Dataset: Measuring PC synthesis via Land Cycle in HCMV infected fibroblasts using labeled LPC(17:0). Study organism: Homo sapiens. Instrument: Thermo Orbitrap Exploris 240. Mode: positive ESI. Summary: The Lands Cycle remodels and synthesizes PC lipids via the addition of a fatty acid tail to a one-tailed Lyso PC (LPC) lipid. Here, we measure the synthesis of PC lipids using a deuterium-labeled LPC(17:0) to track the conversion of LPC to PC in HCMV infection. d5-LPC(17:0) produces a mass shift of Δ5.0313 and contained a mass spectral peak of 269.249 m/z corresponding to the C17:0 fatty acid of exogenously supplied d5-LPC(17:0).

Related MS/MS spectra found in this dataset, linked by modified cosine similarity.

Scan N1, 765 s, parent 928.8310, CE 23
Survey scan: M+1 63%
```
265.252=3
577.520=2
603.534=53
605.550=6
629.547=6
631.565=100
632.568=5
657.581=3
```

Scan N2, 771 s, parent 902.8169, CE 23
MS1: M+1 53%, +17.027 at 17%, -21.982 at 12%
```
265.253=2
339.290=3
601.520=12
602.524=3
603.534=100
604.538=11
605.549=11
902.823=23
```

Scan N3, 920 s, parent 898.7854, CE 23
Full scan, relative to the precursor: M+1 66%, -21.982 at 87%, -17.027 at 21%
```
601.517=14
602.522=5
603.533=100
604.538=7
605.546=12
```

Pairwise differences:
N2 = N3 +H4 (4.031)
N1 = N3 +C2H6 (30.046)

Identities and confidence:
N3: C57H104NO6+; most likely C57H100O6 as [M+NH4]+. No structure assigned. Likely class: Glycerolipids. (p = 1.00)
N2: Lipid: TG 54:3 (C57H104O6, [M+NH4]+).
N1: Lipid: TG 56:4 (C59H106O6, [M+NH4]+). Sum composition; the individual chains are not resolved.
